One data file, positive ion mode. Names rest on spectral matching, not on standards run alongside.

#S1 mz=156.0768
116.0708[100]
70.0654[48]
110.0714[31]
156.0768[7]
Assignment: Composition C6H10N3O2+; not identified further. Class: Carboxylic acids and derivatives. Confidence 1.00. It comes off at 0.5 min.
Peak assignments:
m/z 70.0654 C4H8N+ (C2H2N2O2 lost)
m/z 110.0714 C5H8N3+ (CH2O2 lost)
m/z 116.0708 C5H10NO2+ (CN2 lost)
m/z 156.0768 C6H10N3O2+ precursor

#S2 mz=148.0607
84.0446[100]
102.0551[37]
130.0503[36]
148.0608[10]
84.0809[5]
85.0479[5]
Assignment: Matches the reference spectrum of glutamic acid. Formula C5H9NO4, ion [M+H]+, structure NC(CCC(=O)O)C(=O)O. Isomers are not excluded. Compound class: Carboxylic acids and derivatives. It comes off at 0.5 min.
Peak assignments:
m/z 84.0446 C4H6NO+ (CH2O2 + H2O lost)
m/z 102.0551 C4H8NO2+ (CH2O2 lost)
m/z 130.0503 C5H8NO3+ (H2O lost)
m/z 148.0608 C5H10NO4+ precursor

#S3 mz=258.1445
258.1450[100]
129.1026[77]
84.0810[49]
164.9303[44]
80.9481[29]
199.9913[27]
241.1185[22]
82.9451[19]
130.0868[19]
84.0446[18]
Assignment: Composition C11H20N3O4+; not identified further. Class: Carboxylic acids and derivatives. Confidence 0.95. It comes off at 0.5 min.
Peak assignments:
m/z 84.0446 C4H6NO+ (C7H14N2O3 lost)
m/z 84.0810 C5H10N+ (C6H10N2O4 lost)
m/z 129.1026 C6H13N2O+ (C5H7NO3 lost)
m/z 130.0868 C6H12NO2+ (C5H8N2O2 lost)
m/z 241.1185 C11H17N2O4+ (NH3 lost)
m/z 258.1450 C11H20N3O4+ precursor

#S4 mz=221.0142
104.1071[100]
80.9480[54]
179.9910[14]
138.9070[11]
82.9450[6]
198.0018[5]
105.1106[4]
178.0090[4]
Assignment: Unassigned. It comes off at 0.5 min.

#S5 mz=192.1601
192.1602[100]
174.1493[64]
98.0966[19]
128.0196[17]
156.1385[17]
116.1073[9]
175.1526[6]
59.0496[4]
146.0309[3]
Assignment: Level 3: C9H21NO3 | [M+H]+ | Triisopropanolamine or isomer | CC(O)CN(CC(C)O)CC(C)O. It comes off at 0.6 min.
Peak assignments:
m/z 59.0496 C3H7O+ (C6H15NO2 lost)
m/z 98.0966 C6H12N+ (C3H10O3 lost)
m/z 116.1073 C6H14NO+ (C3H8O2 lost)
m/z 156.1385 C9H18NO+ (2 H2O lost)
m/z 174.1493 C9H20NO2+ (H2O lost)
m/z 192.1602 C9H22NO3+ precursor

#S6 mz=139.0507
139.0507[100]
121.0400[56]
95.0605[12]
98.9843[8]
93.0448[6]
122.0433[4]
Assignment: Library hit: Urocanic acid; C6H6N2O2; [M+H]+; O=C(O)C=Cc1c[nH]cn1. Regioisomers cannot be ruled out by MS2. (Azoles). It comes off at 0.6 min.
Peak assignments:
m/z 93.0448 C5H5N2+ (CH2O2 lost)
m/z 95.0605 C5H7N2+ (CO2 lost)
m/z 121.0400 C6H5N2O+ (H2O lost)
m/z 139.0507 C6H7N2O2+ precursor

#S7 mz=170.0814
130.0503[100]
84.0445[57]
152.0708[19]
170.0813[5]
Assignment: Composition C8H12NO3+; not identified further. Confidence 1.00. It comes off at 0.6 min.
Peak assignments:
m/z 84.0445 C4H6NO+ (C4H6O2 lost)
m/z 130.0503 C5H8NO3+ (C3H4 lost)
m/z 152.0708 C8H10NO2+ (H2O lost)
m/z 170.0813 C8H12NO3+ precursor

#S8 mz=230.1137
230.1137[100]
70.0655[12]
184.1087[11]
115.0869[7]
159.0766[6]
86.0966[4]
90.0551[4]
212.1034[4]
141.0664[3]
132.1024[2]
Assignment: C9H16N3O4+; most likely C9H15N3O4 as [M+H]+. No structure assigned. Confidence 0.75. It comes off at 0.8 min.
Peak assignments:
m/z 70.0655 C4H8N+ (C5H8N2O4 lost)
m/z 86.0966 C5H12N+ (C4H4N2O4 lost)
m/z 90.0551 C3H8NO2+ (C6H8N2O2 lost)
m/z 115.0869 C5H11N2O+ (C4H5NO3 lost)
m/z 132.1024 C6H14NO2+ (C3H2N2O2 lost)
m/z 141.0664 C6H9N2O2+ (C3H7NO2 lost)
m/z 159.0766 C6H11N2O3+ (C3H5NO lost)
m/z 184.1087 C8H14N3O2+ (CH2O2 lost)
m/z 212.1034 C9H14N3O3+ (H2O lost)
m/z 230.1137 C9H16N3O4+ precursor

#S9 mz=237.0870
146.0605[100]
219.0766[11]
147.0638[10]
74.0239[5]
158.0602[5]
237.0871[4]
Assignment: Composition C11H13N2O4+; not identified further. Confidence 0.99. It comes off at 0.8 min.
Peak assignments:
m/z 74.0239 C2H4NO2+ (C9H9NO2 lost)
m/z 146.0605 C9H8NO+ (C2H5NO3 lost)
m/z 158.0602 C10H8NO+ (CH5NO3 lost)
m/z 219.0766 C11H11N2O3+ (H2O lost)
m/z 237.0871 C11H13N2O4+ precursor
Candidates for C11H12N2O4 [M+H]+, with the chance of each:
3-(3-hydroxy-2-oxo-2,3-dihydro-1H-indol-3-yl)-alanine, NC(CC1(O)C(=O)Nc2ccccc21)C(=O)O: 0.34
O=C(O)C(Cc1c[nH]c2ccc(O)cc12)NO: 0.06
Formylkynurenine, NC(CC(=O)c1ccccc1NC=O)C(=O)O: 0.04
none of these: 0.56

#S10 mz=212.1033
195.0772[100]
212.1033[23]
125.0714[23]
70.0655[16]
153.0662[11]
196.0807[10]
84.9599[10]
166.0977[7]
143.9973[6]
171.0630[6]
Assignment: Composition C9H14N3O3+; not identified further. Class: Carboxylic acids and derivatives. Confidence 1.00. It comes off at 0.8 min.
Peak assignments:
m/z 70.0655 C4H8N+ (C5H6N2O3 lost)
m/z 125.0714 C6H9N2O+ (C3H5NO2 lost)
m/z 153.0662 C7H9N2O2+ (C2H5NO lost)
m/z 166.0977 C8H12N3O+ (CH2O2 lost)
m/z 195.0772 C9H11N2O3+ (NH3 lost)
m/z 212.1033 C9H14N3O3+ precursor

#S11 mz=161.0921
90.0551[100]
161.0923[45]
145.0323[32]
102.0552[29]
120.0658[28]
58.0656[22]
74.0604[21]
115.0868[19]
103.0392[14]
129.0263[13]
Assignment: Composition C6H13N2O3+; not identified further. Class: Carboxylic acids and derivatives. Confidence 1.00. It comes off at 0.8 min.
Peak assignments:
m/z 58.0656 C3H8N+ (C3H5NO3 lost)
m/z 74.0604 C3H8NO+ (C3H5NO2 lost)
m/z 90.0551 C3H8NO2+ (C3H5NO lost)
m/z 102.0552 C4H8NO2+ (C2H5NO lost)
m/z 103.0392 C4H7O3+ (C2H6N2 lost)
m/z 115.0868 C5H11N2O+ (CH2O2 lost)
m/z 120.0658 C4H10NO3+ (C2H3N lost)
m/z 161.0923 C6H13N2O3+ precursor

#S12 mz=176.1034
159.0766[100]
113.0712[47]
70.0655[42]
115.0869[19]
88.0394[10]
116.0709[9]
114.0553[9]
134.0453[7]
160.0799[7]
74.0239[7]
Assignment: [M+H]+ of Citrulline (C6H13N3O3); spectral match. N(CCCC(N)C(=O)O)C(N)=O. Compound class: Organic acids and derivatives > Carboxylic acids and derivatives. It comes off at 0.8 min.
Peak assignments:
m/z 70.0655 C4H8N+ (C2H6N2O3 lost)
m/z 113.0712 C5H9N2O+ (CH5NO2 lost)
m/z 114.0553 C5H8NO2+ (CH6N2O lost)
m/z 115.0869 C5H11N2O+ (CH3NO2 lost)
m/z 116.0709 C5H10NO2+ (*CCCC(N)C(=O)O)
m/z 159.0766 C6H11N2O3+ (NH3 lost)

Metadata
Sample origin: Staphylococcus aureus
MS platform: Q Exactive
Preparation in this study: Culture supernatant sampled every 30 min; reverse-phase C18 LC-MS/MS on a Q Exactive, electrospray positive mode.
Medium: RPMI + 10% LB
Method: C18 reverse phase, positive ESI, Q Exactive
Time: 190 min
Strain: USA300
Material: culture supernatant
Dataset: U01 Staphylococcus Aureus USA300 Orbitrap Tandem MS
